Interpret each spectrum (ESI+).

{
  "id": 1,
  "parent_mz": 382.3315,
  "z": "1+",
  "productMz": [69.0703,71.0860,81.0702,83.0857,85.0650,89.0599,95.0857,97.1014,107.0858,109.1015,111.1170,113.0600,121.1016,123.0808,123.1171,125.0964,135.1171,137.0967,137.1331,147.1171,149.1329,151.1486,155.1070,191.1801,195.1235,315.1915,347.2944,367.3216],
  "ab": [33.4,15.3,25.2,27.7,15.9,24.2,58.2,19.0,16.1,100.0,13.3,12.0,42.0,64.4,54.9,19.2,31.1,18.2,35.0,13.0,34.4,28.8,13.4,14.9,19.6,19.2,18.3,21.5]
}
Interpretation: C23H44NO3+; most likely C23H40O3 as [M+NH4]+. No structure assigned. RT = 357 s.
Peak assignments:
- 69.0703 C5H9+
- 71.0860 C5H11+
- 81.0702 C6H9+
- 83.0857 C6H11+
- 85.0650 C5H9O+
- 95.0857 C7H11+
- 97.1014 C7H13+
- 107.0858 C8H11+
- 109.1015 C8H13+
- 111.1170 C8H15+
- 113.0600 C6H9O2+
- 123.1171 C9H15+
- 125.0964 C8H13O+
- 135.1171 C10H15+
- 137.1331 C10H17+
- 147.1171 C11H15+
- 149.1329 C11H17+
- 151.1486 C11H19+
- 155.1070 C9H15O2+
- 191.1801 C14H23+
- 347.2944 C23H39O2+ loss of H2O + NH3

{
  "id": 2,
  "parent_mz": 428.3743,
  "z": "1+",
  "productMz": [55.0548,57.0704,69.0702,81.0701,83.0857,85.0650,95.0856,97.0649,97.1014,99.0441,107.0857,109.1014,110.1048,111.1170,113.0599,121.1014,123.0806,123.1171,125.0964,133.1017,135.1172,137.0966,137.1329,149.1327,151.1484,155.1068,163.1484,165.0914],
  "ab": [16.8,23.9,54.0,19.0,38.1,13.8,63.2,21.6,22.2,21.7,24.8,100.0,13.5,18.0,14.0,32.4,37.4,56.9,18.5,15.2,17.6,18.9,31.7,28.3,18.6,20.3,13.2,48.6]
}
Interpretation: The ion is C25H50NO4+. RT = 358 s.
Peak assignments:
- 55.0548 C4H7+
- 57.0704 C4H9+
- 69.0702 C5H9+
- 81.0701 C6H9+
- 83.0857 C6H11+
- 85.0650 C5H9O+
- 95.0856 C7H11+
- 97.0649 C6H9O+
- 97.1014 C7H13+
- 99.0441 C5H7O2+
- 107.0857 C8H11+
- 109.1014 C8H13+
- 111.1170 C8H15+
- 113.0599 C6H9O2+
- 123.1171 C9H15+
- 125.0964 C8H13O+
- 133.1017 C10H13+
- 135.1172 C10H15+
- 137.1329 C10H17+
- 149.1327 C11H17+
- 151.1484 C11H19+
- 155.1068 C9H15O2+
- 163.1484 C12H19+
- 165.0914 C10H13O2+

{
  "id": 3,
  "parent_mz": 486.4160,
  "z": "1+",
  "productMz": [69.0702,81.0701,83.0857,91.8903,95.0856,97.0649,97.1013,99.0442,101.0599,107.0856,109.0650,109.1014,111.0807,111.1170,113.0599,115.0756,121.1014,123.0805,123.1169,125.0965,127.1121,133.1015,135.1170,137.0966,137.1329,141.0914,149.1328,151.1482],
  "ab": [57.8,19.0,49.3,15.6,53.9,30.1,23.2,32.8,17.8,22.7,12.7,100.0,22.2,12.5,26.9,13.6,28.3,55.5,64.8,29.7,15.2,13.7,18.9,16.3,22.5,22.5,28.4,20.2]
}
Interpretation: The ion is C28H56NO5+. RT = 359 s.
Peak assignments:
- 69.0702 C5H9+
- 81.0701 C6H9+
- 83.0857 C6H11+
- 95.0856 C7H11+
- 97.0649 C6H9O+
- 97.1013 C7H13+
- 99.0442 C5H7O2+
- 101.0599 C5H9O2+
- 107.0856 C8H11+
- 109.0650 C7H9O+
- 109.1014 C8H13+
- 111.0807 C7H11O+
- 111.1170 C8H15+
- 113.0599 C6H9O2+
- 115.0756 C6H11O2+
- 123.1169 C9H15+
- 125.0965 C8H13O+
- 127.1121 C8H15O+
- 133.1015 C10H13+
- 135.1170 C10H15+
- 137.1329 C10H17+
- 141.0914 C8H13O2+
- 149.1328 C11H17+
- 151.1482 C11H19+

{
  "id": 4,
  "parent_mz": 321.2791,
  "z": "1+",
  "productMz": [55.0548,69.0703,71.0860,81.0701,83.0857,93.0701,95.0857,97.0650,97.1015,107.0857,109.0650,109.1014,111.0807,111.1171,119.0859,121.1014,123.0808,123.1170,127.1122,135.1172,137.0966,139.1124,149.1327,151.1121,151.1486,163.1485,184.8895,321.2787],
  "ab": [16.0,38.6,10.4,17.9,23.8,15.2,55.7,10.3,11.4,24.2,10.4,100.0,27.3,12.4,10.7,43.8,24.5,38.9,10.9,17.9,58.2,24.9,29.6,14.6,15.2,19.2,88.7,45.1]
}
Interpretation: The ion is C21H37O2+. RT = 364 s.
Peak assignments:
- 55.0548 C4H7+
- 69.0703 C5H9+
- 71.0860 C5H11+
- 81.0701 C6H9+
- 83.0857 C6H11+
- 93.0701 C7H9+
- 95.0857 C7H11+
- 97.0650 C6H9O+
- 97.1015 C7H13+
- 107.0857 C8H11+
- 109.0650 C7H9O+
- 109.1014 C8H13+
- 111.0807 C7H11O+
- 111.1171 C8H15+
- 119.0859 C9H11+
- 123.1170 C9H15+
- 127.1122 C8H15O+
- 135.1172 C10H15+
- 139.1124 C9H15O+
- 149.1327 C11H17+
- 151.1121 C10H15O+
- 151.1486 C11H19+
- 163.1485 C12H19+
- 321.2787 C21H37O2+ precursor

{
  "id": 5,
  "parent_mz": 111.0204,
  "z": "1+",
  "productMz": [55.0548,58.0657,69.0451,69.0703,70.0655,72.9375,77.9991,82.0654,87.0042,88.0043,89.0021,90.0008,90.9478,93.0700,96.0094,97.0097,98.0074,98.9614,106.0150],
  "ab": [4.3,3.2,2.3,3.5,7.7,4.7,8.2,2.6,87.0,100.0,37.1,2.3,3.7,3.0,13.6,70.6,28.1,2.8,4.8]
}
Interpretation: Not annotated. RT = 364 s

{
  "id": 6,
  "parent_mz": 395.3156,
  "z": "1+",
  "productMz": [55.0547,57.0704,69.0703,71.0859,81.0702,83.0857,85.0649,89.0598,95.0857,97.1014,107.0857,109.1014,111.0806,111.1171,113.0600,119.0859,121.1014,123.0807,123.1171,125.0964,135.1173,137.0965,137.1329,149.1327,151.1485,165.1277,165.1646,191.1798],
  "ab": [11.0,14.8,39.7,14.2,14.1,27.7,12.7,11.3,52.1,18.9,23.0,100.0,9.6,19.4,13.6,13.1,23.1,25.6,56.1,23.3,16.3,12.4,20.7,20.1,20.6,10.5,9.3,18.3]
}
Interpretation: The ion is C24H43O4+. RT = 364 s.
Peak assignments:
- 55.0547 C4H7+
- 57.0704 C4H9+
- 69.0703 C5H9+
- 71.0859 C5H11+
- 81.0702 C6H9+
- 83.0857 C6H11+
- 85.0649 C5H9O+
- 95.0857 C7H11+
- 97.1014 C7H13+
- 107.0857 C8H11+
- 109.1014 C8H13+
- 111.0806 C7H11O+
- 111.1171 C8H15+
- 113.0600 C6H9O2+
- 119.0859 C9H11+
- 123.1171 C9H15+
- 125.0964 C8H13O+
- 135.1173 C10H15+
- 137.1329 C10H17+
- 149.1327 C11H17+
- 151.1485 C11H19+
- 165.1277 C11H17O+
- 165.1646 C12H21+
- 191.1798 C14H23+

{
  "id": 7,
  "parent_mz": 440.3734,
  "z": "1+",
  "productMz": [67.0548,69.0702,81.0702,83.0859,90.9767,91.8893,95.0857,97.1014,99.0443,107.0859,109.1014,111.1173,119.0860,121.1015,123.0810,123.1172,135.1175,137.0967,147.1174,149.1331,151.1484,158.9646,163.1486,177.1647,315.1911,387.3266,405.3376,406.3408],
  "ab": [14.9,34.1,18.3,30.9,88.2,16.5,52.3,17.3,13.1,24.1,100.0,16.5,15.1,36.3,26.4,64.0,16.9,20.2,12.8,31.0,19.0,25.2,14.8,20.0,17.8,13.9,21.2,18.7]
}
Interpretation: C26H50NO4+; most likely C26H46O4 as [M+NH4]+. No structure assigned. RT = 366 s.
Peak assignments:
- 67.0548 C5H7+
- 69.0702 C5H9+
- 81.0702 C6H9+
- 83.0859 C6H11+
- 95.0857 C7H11+
- 97.1014 C7H13+
- 99.0443 C5H7O2+
- 107.0859 C8H11+
- 109.1014 C8H13+
- 111.1173 C8H15+
- 119.0860 C9H11+
- 123.1172 C9H15+
- 135.1175 C10H15+
- 147.1174 C11H15+
- 149.1331 C11H17+
- 151.1484 C11H19+
- 163.1486 C12H19+
- 177.1647 C13H21+
- 387.3266 C26H43O2+ loss of 2 H2O + NH3
- 405.3376 C26H45O3+ loss of H2O + NH3

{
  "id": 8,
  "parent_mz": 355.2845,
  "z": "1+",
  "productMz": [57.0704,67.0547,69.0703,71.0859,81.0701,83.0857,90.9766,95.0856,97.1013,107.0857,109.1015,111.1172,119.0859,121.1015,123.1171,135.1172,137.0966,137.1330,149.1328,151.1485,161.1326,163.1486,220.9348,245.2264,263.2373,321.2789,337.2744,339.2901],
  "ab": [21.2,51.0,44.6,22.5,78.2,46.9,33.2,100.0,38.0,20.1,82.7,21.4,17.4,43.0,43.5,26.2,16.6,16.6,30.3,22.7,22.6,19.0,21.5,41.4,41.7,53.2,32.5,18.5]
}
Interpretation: C21H38O4, [M+H]+: MG 18:2 or an isomer (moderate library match). RT = 371 s.
Peak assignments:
- 81.0701 C6H9+
- 83.0857 C6H11+
- 95.0856 C7H11+
- 97.1013 C7H13+
- 107.0857 C8H11+
- 109.1015 C8H13+
- 111.1172 C8H15+
- 119.0859 C9H11+
- 123.1171 C9H15+
- 135.1172 C10H15+
- 137.1330 C10H17+
- 149.1328 C11H17+
- 151.1485 C11H19+
- 161.1326 C12H17+
- 163.1486 C12H19+
- 245.2264 C18H29+
- 263.2373 C18H31O+ loss of C3H8O3
- 337.2744 C21H37O3+ loss of H2O

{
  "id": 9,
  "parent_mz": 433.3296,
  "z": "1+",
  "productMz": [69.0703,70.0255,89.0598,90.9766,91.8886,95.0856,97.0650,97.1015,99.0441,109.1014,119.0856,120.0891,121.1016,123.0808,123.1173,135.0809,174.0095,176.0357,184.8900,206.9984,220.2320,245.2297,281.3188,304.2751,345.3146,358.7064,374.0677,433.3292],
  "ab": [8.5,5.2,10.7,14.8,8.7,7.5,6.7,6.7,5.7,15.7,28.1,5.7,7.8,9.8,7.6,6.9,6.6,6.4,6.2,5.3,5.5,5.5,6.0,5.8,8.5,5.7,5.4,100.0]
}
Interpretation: C25H46NaO4+; most likely C25H46O4 as [M+Na]+. No structure assigned. This ion alone may not settle the call. RT = 389 s.
Peak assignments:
- 69.0703 C5H9+
- 95.0856 C7H11+
- 97.0650 C6H9O+
- 97.1015 C7H13+
- 99.0441 C5H7O2+
- 109.1014 C8H13+
- 119.0856 C9H11+
- 123.1173 C9H15+
- 135.0809 C9H11O+
- 345.3146 C22H42NaO+ loss of C3H4O3
- 433.3292 C25H46NaO4+ precursor

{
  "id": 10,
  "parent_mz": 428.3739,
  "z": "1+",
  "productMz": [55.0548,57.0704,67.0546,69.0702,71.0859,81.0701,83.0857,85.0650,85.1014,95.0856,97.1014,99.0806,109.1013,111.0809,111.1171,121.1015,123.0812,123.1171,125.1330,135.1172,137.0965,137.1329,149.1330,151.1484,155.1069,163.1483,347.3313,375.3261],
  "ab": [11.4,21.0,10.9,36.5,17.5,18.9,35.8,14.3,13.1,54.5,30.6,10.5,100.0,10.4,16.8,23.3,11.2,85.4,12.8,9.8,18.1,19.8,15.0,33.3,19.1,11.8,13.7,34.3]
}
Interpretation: The ion is C25H50NO4+. RT = 392 s.
Peak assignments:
- 55.0548 C4H7+
- 57.0704 C4H9+
- 67.0546 C5H7+
- 69.0702 C5H9+
- 71.0859 C5H11+
- 81.0701 C6H9+
- 83.0857 C6H11+
- 85.0650 C5H9O+
- 85.1014 C6H13+
- 95.0856 C7H11+
- 97.1014 C7H13+
- 99.0806 C6H11O+
- 109.1013 C8H13+
- 111.0809 C7H11O+
- 111.1171 C8H15+
- 123.1171 C9H15+
- 125.1330 C9H17+
- 135.1172 C10H15+
- 137.1329 C10H17+
- 149.1330 C11H17+
- 151.1484 C11H19+
- 155.1069 C9H15O2+
- 163.1483 C12H19+
- 347.3313 C24H43O+ loss of CH7NO3
- 375.3261 C25H43O2+ loss of 2 H2O + NH3

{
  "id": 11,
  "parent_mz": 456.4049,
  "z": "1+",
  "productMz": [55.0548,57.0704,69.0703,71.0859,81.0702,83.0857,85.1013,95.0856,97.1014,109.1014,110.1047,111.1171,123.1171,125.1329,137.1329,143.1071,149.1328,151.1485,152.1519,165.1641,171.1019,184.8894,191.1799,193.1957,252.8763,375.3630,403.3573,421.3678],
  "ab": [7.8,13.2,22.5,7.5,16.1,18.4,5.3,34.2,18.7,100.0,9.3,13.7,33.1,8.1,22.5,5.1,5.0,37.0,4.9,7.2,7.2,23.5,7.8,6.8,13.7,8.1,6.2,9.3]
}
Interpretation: C27H54NO4+; most likely C27H50O4 as [M+NH4]+. No structure assigned. RT = 410 s.
Peak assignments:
- 55.0548 C4H7+
- 57.0704 C4H9+
- 69.0703 C5H9+
- 71.0859 C5H11+
- 81.0702 C6H9+
- 83.0857 C6H11+
- 85.1013 C6H13+
- 95.0856 C7H11+
- 97.1014 C7H13+
- 109.1014 C8H13+
- 111.1171 C8H15+
- 123.1171 C9H15+
- 125.1329 C9H17+
- 137.1329 C10H17+
- 143.1071 C8H15O2+
- 149.1328 C11H17+
- 151.1485 C11H19+
- 165.1641 C12H21+
- 171.1019 C9H15O3+
- 191.1799 C14H23+
- 193.1957 C14H25+
- 375.3630 C26H47O+ loss of CH7NO3
- 403.3573 C27H47O2+ loss of 2 H2O + NH3
- 421.3678 C27H49O3+ loss of H2O + NH3

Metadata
Organism or sample type: Mus musculus
Instrument: Q Exactive
Study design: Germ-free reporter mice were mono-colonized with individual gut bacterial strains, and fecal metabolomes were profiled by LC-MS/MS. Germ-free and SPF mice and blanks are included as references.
This injection: treatment: mono-colonized with Bacteroides uniformis; material: feces
Dataset: Mono-Colonized GF Reporter Mice
